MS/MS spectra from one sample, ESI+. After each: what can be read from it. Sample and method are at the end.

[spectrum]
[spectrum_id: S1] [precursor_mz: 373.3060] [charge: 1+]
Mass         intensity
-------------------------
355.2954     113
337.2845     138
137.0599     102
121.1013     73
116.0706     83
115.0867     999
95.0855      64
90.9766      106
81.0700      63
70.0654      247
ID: Ion C20H41N2O4+, likely [M+H]+ of C20H40N2O4; structure open. Confidence 0.90. Retention 4.4 min.
Peak formulas, by exact mass: 70.0654 = C4H8N+; 81.0700 = C6H9+; 95.0855 = C7H11+; 115.0867 = C5H11N2O+; 116.0706 = C5H10NO2+; 121.1013 = C9H13+; 137.0599 = C8H9O2+; 337.2845 = C20H37N2O2+ (2 H2O lost); 355.2954 = C20H39N2O3+ (H2O lost)

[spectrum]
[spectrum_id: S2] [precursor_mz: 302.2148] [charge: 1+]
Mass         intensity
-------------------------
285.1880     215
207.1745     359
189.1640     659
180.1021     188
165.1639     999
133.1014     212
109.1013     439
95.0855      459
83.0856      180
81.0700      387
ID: Ion formula probably C16H32NO2S+. Confidence 0.81. Retention 4.4 min.
Peak formulas, by exact mass: 81.0700 = C6H9+; 83.0856 = C6H11+; 95.0855 = C7H11+; 109.1013 = C8H13+; 133.1014 = C10H13+; 165.1639 = C12H21+; 189.1640 = C14H21+; 207.1745 = C14H23O+ (C2H9NOS lost); 285.1880 = C16H29O2S+ (NH3 lost)

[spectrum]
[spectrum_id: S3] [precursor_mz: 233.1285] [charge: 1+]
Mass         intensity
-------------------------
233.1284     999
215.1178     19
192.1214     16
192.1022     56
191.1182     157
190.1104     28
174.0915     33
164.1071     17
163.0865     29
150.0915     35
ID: Composition C13H17N2O2+; not identified further. Confidence 1.00. Retention 4.4 min.
Peak formulas, by exact mass: 150.0915 = C9H12NO+ (C4H5NO lost); 163.0865 = C9H11N2O+ (C4H6O lost); 164.1071 = C10H14NO+ (C3H3NO lost); 174.0915 = C11H12NO+ (C2H5NO lost); 190.1104 = C11H14N2O+•; 191.1182 = C11H15N2O+ (C2H2O lost); 192.1022 = C11H14NO2+ (C2H3N lost); 215.1178 = C13H15N2O+ (H2O lost); 233.1284 = C13H17N2O2+ precursor

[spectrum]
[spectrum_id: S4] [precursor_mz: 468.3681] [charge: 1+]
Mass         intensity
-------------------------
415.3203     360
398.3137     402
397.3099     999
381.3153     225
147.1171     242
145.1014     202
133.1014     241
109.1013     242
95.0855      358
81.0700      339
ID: trihydroxycholestanoic acid, CC(CCCC(C)C1CCC2C3C(O)CC4CC(O)CCC4(C)C3CC(O)C12C)C(=O)O or a close isomer (C27H46O5, [M+NH4]+). Class: Steroids and steroid derivatives. Confidence 0.93. Retention 4.4 min.
Candidates for C27H46O5 [M+NH4]+, with the chance of each: 0.37 trihydroxycholestanoic acid, CC(CCCC(C)C1CCC2C3C(O)CC4CC(O)CCC4(C)C3CC(O)C12C)C(=O)O; 0.03 CC(CCCC(C)C1CC(O)C2C3C(O)CC4CC(O)CCC4(C)C3CCC12C)C(=O)O; 0.60 none of these
Peak formulas, by exact mass: 81.0700 = C6H9+; 95.0855 = C7H11+; 109.1013 = C8H13+; 133.1014 = C10H13+; 145.1014 = C11H13+; 147.1171 = C11H15+; 397.3099 = C27H41O2+ (H9NO3 lost); 415.3203 = C27H43O3+ (2 H2O + NH3 lost)

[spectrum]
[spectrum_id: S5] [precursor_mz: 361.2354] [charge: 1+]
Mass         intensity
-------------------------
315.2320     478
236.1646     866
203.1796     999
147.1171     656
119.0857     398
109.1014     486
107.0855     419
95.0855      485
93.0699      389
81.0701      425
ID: Composition C22H33O4+; not identified further. Confidence 0.99. Retention 4.4 min.
Peak formulas, by exact mass: 81.0701 = C6H9+; 93.0699 = C7H9+; 95.0855 = C7H11+; 107.0855 = C8H11+; 109.1014 = C8H13+; 119.0857 = C9H11+; 147.1171 = C11H15+; 203.1796 = C15H23+; 315.2320 = C21H31O2+ (CH2O2 lost)

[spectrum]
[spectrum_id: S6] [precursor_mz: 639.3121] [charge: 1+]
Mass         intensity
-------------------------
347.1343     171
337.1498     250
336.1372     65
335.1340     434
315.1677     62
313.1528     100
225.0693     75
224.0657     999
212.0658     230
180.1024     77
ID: Not annotated. Retention 4.5 min.

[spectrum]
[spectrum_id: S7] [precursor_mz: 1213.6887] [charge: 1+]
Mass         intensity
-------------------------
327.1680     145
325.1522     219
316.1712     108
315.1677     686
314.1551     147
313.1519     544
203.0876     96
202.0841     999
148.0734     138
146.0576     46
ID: No annotation. Retention 4.5 min.

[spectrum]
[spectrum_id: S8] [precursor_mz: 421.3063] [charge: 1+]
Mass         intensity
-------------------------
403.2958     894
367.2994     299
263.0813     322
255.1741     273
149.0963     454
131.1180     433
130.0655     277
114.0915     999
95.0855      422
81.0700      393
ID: Ion C24H41N2O4+, likely [M+H]+ of C24H40N2O4; structure open. Confidence 0.78. Retention 4.5 min.
Peak formulas, by exact mass: 81.0700 = C6H9+; 95.0855 = C7H11+; 114.0915 = C6H12NO+; 130.0655 = C9H8N+; 131.1180 = C6H15N2O+; 149.0963 = C10H13O+; 403.2958 = C24H39N2O3+ (H2O lost)

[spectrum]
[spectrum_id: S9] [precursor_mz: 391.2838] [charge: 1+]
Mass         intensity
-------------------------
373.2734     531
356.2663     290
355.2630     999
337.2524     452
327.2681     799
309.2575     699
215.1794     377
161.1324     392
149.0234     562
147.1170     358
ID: Putatively 12-Ketolithocholic acid (C24H38O4, [M+H]+): CC(CCC(=O)O)C1CCC2C3CCC4CC(O)CCC4(C)C3CC(=O)C12C. Retention 4.5 min.
Peak formulas, by exact mass: 147.1170 = C11H15+; 161.1324 = C12H17+; 215.1794 = C16H23+; 309.2575 = C23H33+ (CH6O4 lost); 327.2681 = C23H35O+ (CH2O2 + H2O lost); 337.2524 = C24H33O+ (3 H2O lost); 355.2630 = C24H35O2+ (2 H2O lost); 373.2734 = C24H37O3+ (H2O lost)

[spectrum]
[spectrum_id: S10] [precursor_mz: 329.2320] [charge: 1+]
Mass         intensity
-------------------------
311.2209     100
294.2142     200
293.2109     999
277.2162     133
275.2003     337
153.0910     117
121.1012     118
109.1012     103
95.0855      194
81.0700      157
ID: Composition C18H33O5+; not identified further. Class: Fatty Acyls. Confidence 1.00. Retention 4.5 min.
Peak formulas, by exact mass: 81.0700 = C6H9+; 95.0855 = C7H11+; 109.1012 = C8H13+; 121.1012 = C9H13+; 153.0910 = C9H13O2+; 275.2003 = C18H27O2+ (3 H2O lost); 293.2109 = C18H29O3+ (2 H2O lost); 311.2209 = C18H31O4+ (H2O lost)

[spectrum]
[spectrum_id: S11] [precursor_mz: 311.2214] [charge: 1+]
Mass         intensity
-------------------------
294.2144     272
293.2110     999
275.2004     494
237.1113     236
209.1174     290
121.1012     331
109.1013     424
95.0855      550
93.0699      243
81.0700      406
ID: Composition C18H31O4+; not identified further. Confidence 1.00. Retention 4.5 min.
Peak formulas, by exact mass: 81.0700 = C6H9+; 93.0699 = C7H9+; 95.0855 = C7H11+; 109.1013 = C8H13+; 121.1012 = C9H13+; 209.1174 = C12H17O3+; 275.2004 = C18H27O2+ (2 H2O lost); 293.2110 = C18H29O3+ (H2O lost)

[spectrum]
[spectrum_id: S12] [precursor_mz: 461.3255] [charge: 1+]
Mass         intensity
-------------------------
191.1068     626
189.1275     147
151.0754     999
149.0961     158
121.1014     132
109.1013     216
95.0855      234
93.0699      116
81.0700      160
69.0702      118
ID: Composition C28H45O5+; not identified further. Confidence 0.98. Retention 4.5 min.
Peak formulas, by exact mass: 69.0702 = C5H9+; 81.0700 = C6H9+; 93.0699 = C7H9+; 95.0855 = C7H11+; 109.1013 = C8H13+; 121.1014 = C9H13+; 149.0961 = C10H13O+; 151.0754 = C9H11O2+; 189.1275 = C13H17O+; 191.1068 = C12H15O2+

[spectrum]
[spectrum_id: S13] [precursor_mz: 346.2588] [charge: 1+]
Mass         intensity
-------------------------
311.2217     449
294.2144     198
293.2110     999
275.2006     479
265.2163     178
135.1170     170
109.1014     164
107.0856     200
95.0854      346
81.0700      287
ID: Ion C18H36NO5+, likely [M+NH4]+ of C18H32O5; structure open. Class: Fatty Acyls. Confidence 0.95. Retention 4.5 min.
Peak formulas, by exact mass: 81.0700 = C6H9+; 95.0854 = C7H11+; 107.0856 = C8H11+; 109.1014 = C8H13+; 135.1170 = C10H15+; 265.2163 = C17H29O2+ (CH7NO3 lost); 275.2006 = C18H27O2+ (H9NO3 lost); 293.2110 = C18H29O3+ (2 H2O + NH3 lost); 311.2217 = C18H31O4+ (H2O + NH3 lost)

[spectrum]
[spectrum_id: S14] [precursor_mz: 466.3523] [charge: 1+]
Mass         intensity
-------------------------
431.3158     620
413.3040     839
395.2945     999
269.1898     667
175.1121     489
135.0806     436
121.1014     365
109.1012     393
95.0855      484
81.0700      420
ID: Ion C27H48NO5+, likely [M+NH4]+ of C27H44O5; structure open. Class: Steroids and steroid derivatives. Confidence 0.95. Retention 4.6 min.
Peak formulas, by exact mass: 81.0700 = C6H9+; 95.0855 = C7H11+; 109.1012 = C8H13+; 121.1014 = C9H13+; 135.0806 = C9H11O+; 175.1121 = C12H15O+; 395.2945 = C27H39O2+ (H9NO3 lost); 413.3040 = C27H41O3+ (2 H2O + NH3 lost); 431.3158 = C27H43O4+ (H2O + NH3 lost)

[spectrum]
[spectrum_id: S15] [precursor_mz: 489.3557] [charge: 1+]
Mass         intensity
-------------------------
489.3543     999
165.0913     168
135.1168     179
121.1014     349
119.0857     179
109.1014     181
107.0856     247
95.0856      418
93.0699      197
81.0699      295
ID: No confident match or formula. Retention 4.6 min.

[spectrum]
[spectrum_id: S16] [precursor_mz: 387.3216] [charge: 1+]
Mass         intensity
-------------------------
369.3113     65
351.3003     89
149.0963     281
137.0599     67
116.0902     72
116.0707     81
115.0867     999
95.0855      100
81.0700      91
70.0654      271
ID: Level 4: C21H42N2O4 | [M+H]+. Retention 4.6 min.
Peak formulas, by exact mass: 70.0654 = C4H8N+; 81.0700 = C6H9+; 95.0855 = C7H11+; 115.0867 = C5H11N2O+; 116.0707 = C5H10NO2+; 137.0599 = C8H9O2+; 149.0963 = C10H13O+; 351.3003 = C21H39N2O2+ (2 H2O lost); 369.3113 = C21H41N2O3+ (H2O lost)

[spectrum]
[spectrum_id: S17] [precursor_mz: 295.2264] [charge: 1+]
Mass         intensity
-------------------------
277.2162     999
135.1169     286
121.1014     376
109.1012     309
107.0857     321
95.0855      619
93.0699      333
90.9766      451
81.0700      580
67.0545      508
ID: Composition C18H31O3+; not identified further. Confidence 1.00. Retention 4.6 min.
Peak formulas, by exact mass: 67.0545 = C5H7+; 81.0700 = C6H9+; 93.0699 = C7H9+; 95.0855 = C7H11+; 107.0857 = C8H11+; 109.1012 = C8H13+; 121.1014 = C9H13+; 135.1169 = C10H15+; 277.2162 = C18H29O2+ (H2O lost)

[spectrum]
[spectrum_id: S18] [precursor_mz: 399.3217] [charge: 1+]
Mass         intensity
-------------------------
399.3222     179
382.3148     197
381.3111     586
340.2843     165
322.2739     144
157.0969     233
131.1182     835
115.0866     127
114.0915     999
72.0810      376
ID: Composition C22H43N2O4+; not identified further. Confidence 0.97. Retention 4.7 min.
Peak formulas, by exact mass: 72.0810 = C4H10N+; 114.0915 = C6H12NO+; 115.0866 = C5H11N2O+; 131.1182 = C6H15N2O+; 157.0969 = C7H13N2O2+; 322.2739 = C20H36NO2+ (C2H7NO2 lost); 340.2843 = C20H38NO3+ (C2H5NO lost); 381.3111 = C22H41N2O3+ (H2O lost); 399.3222 = C22H43N2O4+ precursor

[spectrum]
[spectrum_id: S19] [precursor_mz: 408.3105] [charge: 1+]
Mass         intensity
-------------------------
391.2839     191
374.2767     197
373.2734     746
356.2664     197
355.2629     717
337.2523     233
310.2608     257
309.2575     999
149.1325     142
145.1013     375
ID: [M+NH4]+ of C24H38O4. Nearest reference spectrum 12-Ketolithocholic acid, CC(CCC(=O)O)C1CCC2C3CCC4CC(O)CCC4(C)C3CC(=O)C12C; the fit is partial, so an isomer is as likely. Retention 4.7 min.
Peak formulas, by exact mass: 145.1013 = C11H13+; 149.1325 = C11H17+; 309.2575 = C23H33+ (CH9NO4 lost); 337.2523 = C24H33O+ (H9NO3 lost); 355.2629 = C24H35O2+ (2 H2O + NH3 lost); 373.2734 = C24H37O3+ (H2O + NH3 lost); 391.2839 = C24H39O4+ (NH3 lost)

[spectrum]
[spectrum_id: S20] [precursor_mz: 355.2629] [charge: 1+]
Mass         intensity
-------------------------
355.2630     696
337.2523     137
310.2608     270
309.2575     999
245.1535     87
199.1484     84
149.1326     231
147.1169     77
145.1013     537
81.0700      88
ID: Composition C24H35O2+; not identified further. Class: Steroids and steroid derivatives. Possibly formed in the source. Confidence 1.00. Retention 4.7 min.
Peak formulas, by exact mass: 81.0700 = C6H9+; 145.1013 = C11H13+; 147.1169 = C11H15+; 149.1326 = C11H17+; 199.1484 = C15H19+; 245.1535 = C16H21O2+; 309.2575 = C23H33+ (CH2O2 lost); 337.2523 = C24H33O+ (H2O lost); 355.2630 = C24H35O2+ precursor

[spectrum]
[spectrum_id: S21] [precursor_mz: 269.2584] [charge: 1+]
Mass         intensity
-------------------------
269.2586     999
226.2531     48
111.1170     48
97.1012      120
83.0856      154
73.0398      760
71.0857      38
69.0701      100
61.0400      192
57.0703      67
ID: Ion C16H33N2O+, likely [M+H]+ of C16H32N2O; structure open. Confidence 0.81. Retention 4.7 min.
Peak formulas, by exact mass: 57.0703 = C4H9+; 69.0701 = C5H9+; 71.0857 = C5H11+; 73.0398 = C2H5N2O+; 83.0856 = C6H11+; 97.1012 = C7H13+; 111.1170 = C8H15+; 226.2531 = C15H32N+ (HNCO lost); 269.2586 = C16H33N2O+ precursor

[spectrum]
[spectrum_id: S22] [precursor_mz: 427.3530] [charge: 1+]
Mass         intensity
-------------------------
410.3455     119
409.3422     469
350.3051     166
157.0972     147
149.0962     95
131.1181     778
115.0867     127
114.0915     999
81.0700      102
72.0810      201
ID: Ion C24H47N2O4+, likely [M+H]+ of C24H46N2O4; structure open. Confidence 0.96. Retention 4.7 min.
Peak formulas, by exact mass: 72.0810 = C4H10N+; 81.0700 = C6H9+; 114.0915 = C6H12NO+; 115.0867 = C5H11N2O+; 131.1181 = C6H15N2O+; 149.0962 = C10H13O+; 157.0972 = C7H13N2O2+; 350.3051 = C22H40NO2+ (C2H7NO2 lost); 409.3422 = C24H45N2O3+ (H2O lost)

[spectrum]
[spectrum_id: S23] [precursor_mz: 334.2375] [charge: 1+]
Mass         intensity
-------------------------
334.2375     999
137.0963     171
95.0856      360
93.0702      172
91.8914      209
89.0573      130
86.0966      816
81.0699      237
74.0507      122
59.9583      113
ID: Composition C20H32NO3+; not identified further. Confidence 0.98. Retention 4.8 min.
Peak formulas, by exact mass: 81.0699 = C6H9+; 86.0966 = C5H12N+; 93.0702 = C7H9+; 95.0856 = C7H11+; 137.0963 = C9H13O+; 334.2375 = C20H32NO3+ precursor

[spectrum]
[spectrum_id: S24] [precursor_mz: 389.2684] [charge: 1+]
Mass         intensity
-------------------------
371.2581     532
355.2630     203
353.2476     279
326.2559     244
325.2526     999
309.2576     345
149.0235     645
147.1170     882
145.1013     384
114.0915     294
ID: Composition C24H37O4+; not identified further. Class: Steroids and steroid derivatives. Confidence 1.00. Retention 4.8 min.
Peak formulas, by exact mass: 145.1013 = C11H13+; 147.1170 = C11H15+; 149.0235 = C8H5O3+; 309.2576 = C23H33+ (CH4O4 lost); 325.2526 = C23H33O+ (CH2O2 + H2O lost); 353.2476 = C24H33O2+ (2 H2O lost); 371.2581 = C24H35O3+ (H2O lost)

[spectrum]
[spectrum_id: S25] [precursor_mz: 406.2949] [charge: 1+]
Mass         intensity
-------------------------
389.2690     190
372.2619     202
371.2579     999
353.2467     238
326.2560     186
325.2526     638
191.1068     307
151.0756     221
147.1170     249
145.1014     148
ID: Composition C24H40NO4+; not identified further. Class: Steroids and steroid derivatives. Confidence 1.00. Retention 4.8 min.
Peak formulas, by exact mass: 145.1014 = C11H13+; 147.1170 = C11H15+; 151.0756 = C9H11O2+; 191.1068 = C12H15O2+; 325.2526 = C23H33O+ (CH7NO3 lost); 353.2467 = C24H33O2+ (2 H2O + NH3 lost); 371.2579 = C24H35O3+ (H2O + NH3 lost); 389.2690 = C24H37O4+ (NH3 lost)

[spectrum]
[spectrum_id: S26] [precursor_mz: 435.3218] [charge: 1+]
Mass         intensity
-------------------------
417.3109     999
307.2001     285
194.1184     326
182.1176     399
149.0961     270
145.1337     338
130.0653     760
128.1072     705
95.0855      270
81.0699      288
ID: Composition C25H43N2O4+; not identified further. Confidence 0.93. Retention 4.8 min.
Peak formulas, by exact mass: 81.0699 = C6H9+; 95.0855 = C7H11+; 128.1072 = C7H14NO+; 130.0653 = C9H8N+; 145.1337 = C7H17N2O+; 149.0961 = C10H13O+; 182.1176 = C10H16NO2+; 194.1184 = C11H16NO2+; 417.3109 = C25H41N2O3+ (H2O lost)

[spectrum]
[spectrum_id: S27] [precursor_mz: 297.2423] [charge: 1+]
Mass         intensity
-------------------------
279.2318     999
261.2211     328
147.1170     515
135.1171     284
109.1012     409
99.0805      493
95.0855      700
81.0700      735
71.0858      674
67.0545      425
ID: Composition C18H33O3+; not identified further. Confidence 1.00. Retention 4.8 min.
Peak formulas, by exact mass: 67.0545 = C5H7+; 71.0858 = C5H11+; 81.0700 = C6H9+; 95.0855 = C7H11+; 99.0805 = C6H11O+; 109.1012 = C8H13+; 135.1171 = C10H15+; 147.1170 = C11H15+; 261.2211 = C18H29O+ (2 H2O lost); 279.2318 = C18H31O2+ (H2O lost)

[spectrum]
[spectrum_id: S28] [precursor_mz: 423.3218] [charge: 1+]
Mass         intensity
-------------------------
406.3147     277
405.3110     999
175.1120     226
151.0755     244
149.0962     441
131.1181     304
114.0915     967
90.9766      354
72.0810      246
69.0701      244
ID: Composition C24H43N2O4+; not identified further. Confidence 0.92. Retention 4.9 min.
Peak formulas, by exact mass: 69.0701 = C5H9+; 72.0810 = C4H10N+; 114.0915 = C6H12NO+; 131.1181 = C6H15N2O+; 149.0962 = C10H13O+; 151.0755 = C9H11O2+; 175.1120 = C12H15O+; 405.3110 = C24H41N2O3+ (H2O lost)

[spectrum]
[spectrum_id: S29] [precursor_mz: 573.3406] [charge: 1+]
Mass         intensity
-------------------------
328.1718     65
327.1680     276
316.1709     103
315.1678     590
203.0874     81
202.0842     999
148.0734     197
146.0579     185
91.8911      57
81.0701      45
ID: Unknown. Retention 4.9 min.

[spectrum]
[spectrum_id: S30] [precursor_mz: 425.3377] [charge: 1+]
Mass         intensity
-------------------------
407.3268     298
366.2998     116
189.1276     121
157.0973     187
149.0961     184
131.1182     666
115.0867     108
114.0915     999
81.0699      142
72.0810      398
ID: Best formula C24H44N2O4 as [M+H]+; not identified further. Retention 4.9 min.
Peak formulas, by exact mass: 72.0810 = C4H10N+; 81.0699 = C6H9+; 114.0915 = C6H12NO+; 115.0867 = C5H11N2O+; 131.1182 = C6H15N2O+; 149.0961 = C10H13O+; 157.0973 = C7H13N2O2+; 189.1276 = C13H17O+; 366.2998 = C22H40NO3+ (C2H5NO lost); 407.3268 = C24H43N2O3+ (H2O lost)

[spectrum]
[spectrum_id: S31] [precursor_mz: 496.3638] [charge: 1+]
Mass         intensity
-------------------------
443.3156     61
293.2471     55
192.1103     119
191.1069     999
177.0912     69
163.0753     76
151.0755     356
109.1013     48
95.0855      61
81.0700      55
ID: Ion C28H50NO6+, likely [M+NH4]+ of C28H46O6; structure open. Confidence 0.95. Retention 4.9 min.
Peak formulas, by exact mass: 81.0700 = C6H9+; 95.0855 = C7H11+; 109.1013 = C8H13+; 151.0755 = C9H11O2+; 163.0753 = C10H11O2+; 177.0912 = C11H13O2+; 191.1069 = C12H15O2+; 293.2471 = C19H33O2+; 443.3156 = C28H43O4+ (2 H2O + NH3 lost)

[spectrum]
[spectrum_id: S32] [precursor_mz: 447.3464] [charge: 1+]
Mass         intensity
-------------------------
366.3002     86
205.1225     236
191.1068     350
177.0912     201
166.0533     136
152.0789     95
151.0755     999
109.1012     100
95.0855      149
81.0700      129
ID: Composition C28H47O4+; not identified further. Class: Prenol lipids. Confidence 0.99. Retention 4.9 min.
Peak formulas, by exact mass: 81.0700 = C6H9+; 95.0855 = C7H11+; 109.1012 = C8H13+; 151.0755 = C9H11O2+; 177.0912 = C11H13O2+; 191.1068 = C12H15O2+; 205.1225 = C13H17O2+

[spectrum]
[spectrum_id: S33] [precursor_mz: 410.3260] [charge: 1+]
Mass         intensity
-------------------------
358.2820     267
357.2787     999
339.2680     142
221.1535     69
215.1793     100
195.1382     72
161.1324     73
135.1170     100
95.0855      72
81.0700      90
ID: Deoxycholic acid, C24H40O4, [M+NH4]+, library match (level 2). SMILES C1CC2C(CC(O)C3(C)C(C(C)CCC(=O)O)CCC23)C2(C)CCC(O)CC12 The spectrum does not separate it from ChenoDeoxyCholic acid (CC(CCC(=O)O)C1CCC2C3C(O)CC4CC(O)CCC4(C)C3CCC12C). Retention 5.0 min.
Peak formulas, by exact mass: 81.0700 = C6H9+; 95.0855 = C7H11+; 135.1170 = C10H15+; 161.1324 = C12H17+; 195.1382 = C12H19O2+; 215.1793 = C16H23+; 221.1535 = C14H21O2+; 339.2680 = C24H35O+ (H9NO3 lost); 357.2787 = C24H37O2+ (2 H2O + NH3 lost)

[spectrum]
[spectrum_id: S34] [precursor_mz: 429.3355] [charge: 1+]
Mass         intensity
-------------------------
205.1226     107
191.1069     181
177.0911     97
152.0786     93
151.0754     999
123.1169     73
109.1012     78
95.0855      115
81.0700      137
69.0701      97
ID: Composition C28H45O3+; not identified further. Class: Prenol lipids. Confidence 0.99. Retention 5.0 min.
Peak formulas, by exact mass: 69.0701 = C5H9+; 81.0700 = C6H9+; 95.0855 = C7H11+; 109.1012 = C8H13+; 123.1169 = C9H15+; 151.0754 = C9H11O2+; 177.0911 = C11H13O2+; 191.1069 = C12H15O2+; 205.1226 = C13H17O2+

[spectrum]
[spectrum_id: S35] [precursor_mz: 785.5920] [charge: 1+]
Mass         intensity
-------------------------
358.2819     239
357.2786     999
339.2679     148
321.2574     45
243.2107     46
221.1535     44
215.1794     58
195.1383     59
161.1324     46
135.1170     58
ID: Composition C48H81O8+; not identified further. Confidence 1.00. Retention 5.0 min.
Candidates for C24H40O4 [2M+H]+, with the chance of each: 0.30 Deoxycholic acid, CC(CCC(=O)O)C1CCC2C3CCC4CC(O)CCC4(C)C3CC(O)C12C; 0.13 ChenoDeoxyCholic acid, CC(CCC(=O)O)C1CCC2C3C(O)CC4CC(O)CCC4(C)C3CCC12C; 0.05 Hyodeoxycholic acid, CC(CCC(=O)O)C1CCC2C3CC(O)C4CC(O)CCC4(C)C3CCC12C; 0.04 CC(CCC(=O)O)C1CCC2C3CCC4CC(O)CCC4(C)C3C(O)CC12C; 0.03 1beta,3alpha-Dihydroxy-5beta-cholan-24-oic Acid, CC(CCC(=O)O)C1CCC2C3CCC4CC(O)CC(O)C4(C)C3CCC12C; 0.45 none of these
Peak formulas, by exact mass: 135.1170 = C10H15+; 161.1324 = C12H17+; 195.1383 = C12H19O2+; 215.1794 = C16H23+; 221.1535 = C14H21O2+; 243.2107 = C18H27+; 321.2574 = C24H33+; 339.2679 = C24H35O+; 357.2786 = C24H37O2+

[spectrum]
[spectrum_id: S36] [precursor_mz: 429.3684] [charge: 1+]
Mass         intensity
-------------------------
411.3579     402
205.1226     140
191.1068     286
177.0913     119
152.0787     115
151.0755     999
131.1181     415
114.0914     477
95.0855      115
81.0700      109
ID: Ion formula probably C24H49N2O4+. Confidence 0.80. Retention 5.1 min.
Peak formulas, by exact mass: 81.0700 = C6H9+; 95.0855 = C7H11+; 114.0914 = C6H12NO+; 131.1181 = C6H15N2O+; 151.0755 = C9H11O2+; 177.0913 = C11H13O2+; 191.1068 = C12H15O2+; 205.1226 = C13H17O2+; 411.3579 = C24H47N2O3+ (H2O lost)

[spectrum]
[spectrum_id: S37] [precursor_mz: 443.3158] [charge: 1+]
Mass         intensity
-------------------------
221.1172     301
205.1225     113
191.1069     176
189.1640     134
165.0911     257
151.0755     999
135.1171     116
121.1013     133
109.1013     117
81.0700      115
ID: Composition C28H43O4+; not identified further. Class: Prenol lipids. Confidence 0.99. Retention 5.1 min.
Peak formulas, by exact mass: 81.0700 = C6H9+; 109.1013 = C8H13+; 121.1013 = C9H13+; 135.1171 = C10H15+; 151.0755 = C9H11O2+; 165.0911 = C10H13O2+; 189.1640 = C14H21+; 191.1069 = C12H15O2+; 205.1225 = C13H17O2+; 221.1172 = C13H17O3+

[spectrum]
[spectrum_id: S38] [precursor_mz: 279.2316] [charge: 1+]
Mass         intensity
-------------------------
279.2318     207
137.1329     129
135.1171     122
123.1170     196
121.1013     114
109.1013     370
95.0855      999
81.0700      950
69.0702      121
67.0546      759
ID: Composition C18H31O2+; not identified further. Confidence 1.00. Retention 5.1 min.
Peak formulas, by exact mass: 67.0546 = C5H7+; 69.0702 = C5H9+; 81.0700 = C6H9+; 95.0855 = C7H11+; 109.1013 = C8H13+; 121.1013 = C9H13+; 123.1170 = C9H15+; 135.1171 = C10H15+; 137.1329 = C10H17+; 279.2318 = C18H31O2+ precursor

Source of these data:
Source: Homo sapiens
Instrument: Q Exactive
Study design: The design supports comparisons over treatment time and between disease groups.
Preparation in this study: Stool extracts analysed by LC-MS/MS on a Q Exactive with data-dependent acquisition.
Clinical group: Crohn's disease
Material: feces
Time: week 3
Title: Untargeted Metabolomics Samples UCSD
